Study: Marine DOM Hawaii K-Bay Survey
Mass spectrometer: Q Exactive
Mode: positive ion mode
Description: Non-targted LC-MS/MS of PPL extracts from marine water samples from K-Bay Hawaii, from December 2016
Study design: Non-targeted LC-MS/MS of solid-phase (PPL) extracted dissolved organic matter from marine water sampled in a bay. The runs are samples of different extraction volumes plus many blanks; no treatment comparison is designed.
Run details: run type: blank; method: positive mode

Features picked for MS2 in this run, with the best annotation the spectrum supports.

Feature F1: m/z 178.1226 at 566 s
88.0218[14]
91.0542[158] <C7H7+ (loss of C4H9NO)>
92.0577[9]
119.0491[497] <C8H7O+ (loss of C3H9N)>
120.0524[51]
128.9506[9]
150.0269[11]
178.1226[999] <C11H16NO+ (precursor)>
Annotation: The ion is C11H16NO+.

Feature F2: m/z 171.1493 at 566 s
83.0856[118] <C6H11+ (loss of C3H8N2O)>
86.0964[14]
88.9526[193]
89.0710[791] <C3H9N2O+ (loss of C6H10)>
89.9400[47]
90.0743[24]
100.1120[575] <C6H14N+ (loss of C3H5NO)>
101.1153[26]
106.9631[22]
107.9502[68]
109.1014[31]
111.0802[19]
113.1071[118] <C6H13N2+ (loss of C3H6O)>
125.9608[103]
128.1431[18]
130.0610[417]
130.1591[27]
130.9662[212]
142.1463[261]
143.1501[26]
148.9771[437]
171.1491[999] <C9H19N2O+ (precursor)>
Annotation: Likely formula C9H18N2O ([M+H]+, ion C9H19N2O+).
Structure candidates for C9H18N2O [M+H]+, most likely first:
  2-amino-N-cyclohexylpropanamide, CC(N)C(=O)NC1CCCCC1 (20%)
  1-Cyclohexyl-3-ethylurea, CCNC(=O)NC1CCCCC1 (8%)
  other (72%)

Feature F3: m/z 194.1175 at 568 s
89.0596[9]
107.0490[38] <C7H7O+ (loss of C4H9NO)>
135.0439[524] <C8H7O2+ (loss of C3H9N)>
136.0473[53]
151.0624[8]
166.0865[32] <C9H12NO2+ (loss of C2H4)>
179.0938[15]
194.1174[999] <C11H16NO2+ (precursor)>
Annotation: The ion is C11H16NO2+.

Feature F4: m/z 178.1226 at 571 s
88.0217[13]
91.0543[155] <C7H7+ (loss of C4H9NO)>
92.0577[11]
119.0492[496] <C8H7O+ (loss of C3H9N)>
120.0525[55]
150.0269[9]
178.1227[999] <C11H16NO+ (precursor)>
Annotation: The ion is C11H16NO+.

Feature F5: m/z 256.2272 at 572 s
81.0701[731] <C6H9+>
83.0858[446] <C6H11+>
95.0856[999] <C7H11+>
97.0650[75] <C6H9O+>
97.1012[723] <C7H13+>
99.0805[79] <C6H11O+>
107.0856[217] <C8H11+>
109.1014[459] <C8H13+>
111.1167[323] <C8H15+>
119.0855[104] <C9H11+>
121.1010[387] <C9H13+>
123.1168[227] <C9H15+>
133.1008[348] <C10H13+>
135.1167[169] <C10H15+>
139.1117[212] <C9H15O+>
147.1168[261]
151.1118[94]
161.1326[209] <C12H17+ (loss of C3H13NO2)>
203.1791[529] <C15H23+ (loss of 2 H2O + NH3)>
204.1827[156]
221.1897[331] <C15H25O+ (loss of H2O + NH3)>
256.2270[213] <C15H30NO2+ (precursor)>
Annotation: The ion is C15H30NO2+.

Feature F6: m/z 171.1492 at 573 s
83.0857[136] <C6H11+ (loss of C3H8N2O)>
84.9348[13]
88.9526[175]
89.0710[778] <C3H9N2O+ (loss of C6H10)>
89.9399[49]
90.0744[22]
100.1120[540] <C6H14N+ (loss of C3H5NO)>
101.1156[27]
106.9626[13]
107.0851[15]
107.9506[30]
109.1010[80] <C8H13+ (loss of CH6N2O)>
111.0801[13]
113.1072[65] <C6H13N2+ (loss of C3H6O)>
125.9609[50]
130.0610[515]
130.1589[47]
130.9660[132]
142.1464[203]
143.1509[13]
148.9771[277]
171.1492[999] <C9H19N2O+ (precursor)>
Annotation: Likely formula C9H18N2O ([M+H]+, ion C9H19N2O+).
Structure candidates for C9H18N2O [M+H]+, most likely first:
  2-amino-N-cyclohexylpropanamide, CC(N)C(=O)NC1CCCCC1 (19%)
  1-Cyclohexyl-3-ethylurea, CCNC(=O)NC1CCCCC1 (8%)
  other (73%)

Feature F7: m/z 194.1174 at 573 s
89.0600[7]
107.0491[52] <C7H7O+ (loss of C4H9NO)>
135.0440[553] <C8H7O2+ (loss of C3H9N)>
136.0474[59]
136.0869[9]
194.1175[999] <C11H16NO2+ (precursor)>
Annotation: The ion is C11H16NO2+.

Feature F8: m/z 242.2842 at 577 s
85.1012[92] <C6H13+>
97.1010[11] <C7H13+>
97.9800[12]
100.1119[10] <C6H14N+>
104.9638[9]
139.1075[12]
182.0241[10]
195.9173[11]
242.2841[999] <C16H36N+ (precursor)>
Annotation: The ion is C16H36N+.

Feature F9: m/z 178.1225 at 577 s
88.0216[13]
91.0542[160] <C7H7+ (loss of C4H9NO)>
92.0578[14]
119.0491[461] <C8H7O+ (loss of C3H9N)>
120.0525[55]
150.0269[9]
178.1226[999] <C11H16NO+ (precursor)>
Annotation: The ion is C11H16NO+.

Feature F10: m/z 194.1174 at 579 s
89.0597[8]
107.0490[44] <C7H7O+ (loss of C4H9NO)>
135.0440[547] <C8H7O2+ (loss of C3H9N)>
136.0474[61]
136.0869[8]
194.1174[999] <C11H16NO2+ (precursor)>
Annotation: The ion is C11H16NO2+.

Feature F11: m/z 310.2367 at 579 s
81.0699[187] <C6H9+>
95.0493[190] <C6H7O+>
95.0854[198] <C7H11+>
99.0807[308] <C6H11O+>
109.1012[104] <C8H13+>
119.0858[103] <C9H11+>
121.1012[90] <C9H13+>
133.1011[73] <C10H13+>
149.0960[74] <C10H13O+>
151.1114[302] <C10H15O+>
177.1279[169] <C12H17O+>
184.8889[183]
209.1176[169] <C12H17O3+>
237.1111[98]
247.2054[289] <C17H27O+ (loss of CH5NO2)>
265.2156[173] <C17H29O2+ (loss of CH3NO)>
275.2000[502] <C18H27O2+ (loss of H2O + NH3)>
276.2033[89]
292.2275[181] <C18H30NO2+ (loss of H2O)>
293.2100[999] <C18H29O3+ (loss of NH3)>
294.2148[310]
310.2336[322]
Annotation: The ion is C18H32NO3+.

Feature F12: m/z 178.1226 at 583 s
88.0216[10]
91.0543[140] <C7H7+ (loss of C4H9NO)>
92.0578[12]
119.0492[469] <C8H7O+ (loss of C3H9N)>
120.0525[48]
150.0269[9]
178.1226[999] <C11H16NO+ (precursor)>
Annotation: The ion is C11H16NO+.

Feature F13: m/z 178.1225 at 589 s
88.0217[8]
91.0543[153] <C7H7+ (loss of C4H9NO)>
92.0578[10]
119.0492[484] <C8H7O+ (loss of C3H9N)>
120.0524[48]
138.0665[5]
150.0272[5]
178.1226[999] <C11H16NO+ (precursor)>
Annotation: The ion is C11H16NO+.

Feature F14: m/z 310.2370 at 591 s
81.0700[217] <C6H9+>
83.0859[75] <C6H11+>
93.0700[76] <C7H9+>
95.0491[80] <C6H7O+>
107.0855[103] <C8H11+>
109.1012[107] <C8H13+>
121.1010[92] <C9H13+>
127.1118[391] <C8H15O+>
131.0852[178] <C10H11+>
145.1008[67] <C11H13+>
147.1172[72] <C11H15+>
149.0964[463] <C10H13O+>
179.1430[296] <C12H19O+>
184.8892[263]
209.1175[162] <C12H17O3+>
237.1118[109]
247.2056[999] <C17H27O+ (loss of CH5NO2)>
248.2090[258]
275.2000[776] <C18H27O2+ (loss of H2O + NH3)>
276.2041[209]
292.2275[74] <C18H30NO2+ (loss of H2O)>
293.2090[416]
Annotation: The ion is C18H32NO3+.

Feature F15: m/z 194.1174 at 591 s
89.0599[10]
95.0492[186] <C6H7O+ (loss of C5H9NO)>
107.0490[51] <C7H7O+ (loss of C4H9NO)>
121.0283[14]
123.0806[24] <C8H11O+ (loss of C3H5NO)>
135.0440[584] <C8H7O2+ (loss of C3H9N)>
136.0475[55]
136.0868[9]
149.0598[60] <C9H9O2+ (loss of C2H7N)>
167.0704[246]
194.1174[999] <C11H16NO2+ (precursor)>
Annotation: The ion is C11H16NO2+.

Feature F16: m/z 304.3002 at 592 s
90.9768[9]
91.0542[503] <C7H7+>
92.0576[45]
136.1125[9]
156.1748[32] <C10H22N+>
158.1908[6]
212.2373[274] <C14H30N+ (loss of C7H8)>
213.2410[51]
304.2999[999] <C21H38N+ (precursor)>
Annotation: Benzododecinium, CCCCCCCCCCCC[N+](C)(C)Cc1ccccc1 or a close isomer (C21H38N, [M]+). Likely class: Benzene and substituted derivatives.
Structure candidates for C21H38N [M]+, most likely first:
  Benzododecinium, CCCCCCCCCCCC[N+](C)(C)Cc1ccccc1 (92%)
  other (8%)

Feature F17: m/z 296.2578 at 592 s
81.0701[640] <C6H9+>
83.0857[262] <C6H11+>
90.9765[127]
93.0698[303] <C7H9+>
95.0856[631] <C7H11+>
107.0852[110] <C8H11+>
109.1012[450] <C8H13+>
121.1011[304] <C9H13+>
127.1118[307] <C8H15O+>
135.1171[316] <C10H15+>
142.1591[622]
147.1170[110] <C11H15+>
148.0754[140]
155.1425[144] <C10H19O+>
195.1378[119] <C12H19O2+>
251.2369[118] <C17H31O+ (loss of CH3NO)>
253.1337[130]
256.2633[254]
261.2214[286] <C18H29O+ (loss of H2O + NH3)>
268.1573[137]
279.2310[999] <C18H31O2+ (loss of NH3)>
296.2570[155] <C18H34NO2+ (precursor)>
Annotation: The ion is C18H34NO2+.

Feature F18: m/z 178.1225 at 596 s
88.0218[13]
91.0543[151] <C7H7+ (loss of C4H9NO)>
92.0576[10]
119.0492[476] <C8H7O+ (loss of C3H9N)>
120.0525[50]
138.0661[9]
178.1227[999] <C11H16NO+ (precursor)>
Annotation: The ion is C11H16NO+.

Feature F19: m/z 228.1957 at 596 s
81.0701[417] <C6H9+>
83.0857[388] <C6H11+>
93.0699[117] <C7H9+>
95.0856[999] <C7H11+>
96.0888[85]
97.0648[98] <C6H9O+>
97.1012[294] <C7H13+>
109.1012[610] <C8H13+>
110.1045[78]
111.0804[129] <C7H11O+>
119.0855[163] <C9H11+>
123.1168[82] <C9H15+>
133.1012[226] <C10H13+ (loss of C3H13NO2)>
137.0961[93]
147.1168[119] <C11H15+ (loss of C2H11NO2)>
149.1326[77] <C11H17+ (loss of C2H9NO2)>
151.1481[111] <C11H19+ (loss of C2H7NO2)>
175.1482[653] <C13H19+ (loss of 2 H2O + NH3)>
176.1516[122]
193.1587[271] <C13H21O+ (loss of H2O + NH3)>
211.1695[88] <C13H23O2+ (loss of NH3)>
228.1964[108] <C13H26NO2+ (precursor)>
Annotation: The ion is C13H26NO2+.

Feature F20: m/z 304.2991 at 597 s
91.0542[489] <C7H7+>
92.0575[41]
212.2372[277] <C14H30N+ (loss of C7H8)>
213.2406[51]
304.2992[999] <C21H38N+ (precursor)>
Annotation: Benzododecinium, CCCCCCCCCCCC[N+](C)(C)Cc1ccccc1 or a close isomer (C21H38N, [M]+). Likely class: Benzene and substituted derivatives.
Structure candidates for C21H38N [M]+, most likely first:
  Benzododecinium, CCCCCCCCCCCC[N+](C)(C)Cc1ccccc1 (97%)
  other (3%)

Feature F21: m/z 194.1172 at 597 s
89.0599[13]
95.0492[100] <C6H7O+ (loss of C5H9NO)>
107.0493[40] <C7H7O+ (loss of C4H9NO)>
121.0285[11]
123.0805[21] <C8H11O+ (loss of C3H5NO)>
135.0440[522] <C8H7O2+ (loss of C3H9N)>
135.0913[8]
136.0474[63]
149.0597[34] <C9H9O2+ (loss of C2H7N)>
167.0703[150]
194.1174[999] <C11H16NO2+ (precursor)>
Annotation: The ion is C11H16NO2+.

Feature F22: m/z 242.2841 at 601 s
85.1013[104] <C6H13+>
86.1044[9]
90.9766[7]
106.9506[7]
107.9668[11]
184.8889[17]
242.2842[999] <C16H36N+ (precursor)>
Annotation: The ion is C16H36N+.

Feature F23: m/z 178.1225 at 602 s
88.0216[10]
91.0542[153] <C7H7+ (loss of C4H9NO)>
92.0576[14]
119.0491[495] <C8H7O+ (loss of C3H9N)>
120.0524[47]
138.0664[9]
150.0267[10]
178.1226[999] <C11H16NO+ (precursor)>
Annotation: The ion is C11H16NO+.

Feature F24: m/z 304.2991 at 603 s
91.0542[506] <C7H7+>
92.0575[35]
199.1684[14]
212.2372[293] <C14H30N+ (loss of C7H8)>
213.2404[54]
304.2992[999] <C21H38N+ (precursor)>
Annotation: Benzododecinium, CCCCCCCCCCCC[N+](C)(C)Cc1ccccc1 or a close isomer (C21H38N, [M]+).
Structure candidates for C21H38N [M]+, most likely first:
  Benzododecinium, CCCCCCCCCCCC[N+](C)(C)Cc1ccccc1 (96%)
  other (4%)

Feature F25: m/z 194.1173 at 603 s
89.0596[18]
95.0491[100] <C6H7O+ (loss of C5H9NO)>
99.0552[9]
107.0490[37] <C7H7O+ (loss of C4H9NO)>
121.0286[10]
123.0805[11]
135.0439[567] <C8H7O2+ (loss of C3H9N)>
136.0473[55]
136.0869[8]
149.0596[31] <C9H9O2+ (loss of C2H7N)>
167.0703[134]
194.1174[999] <C11H16NO2+ (precursor)>
Annotation: The ion is C11H16NO2+.
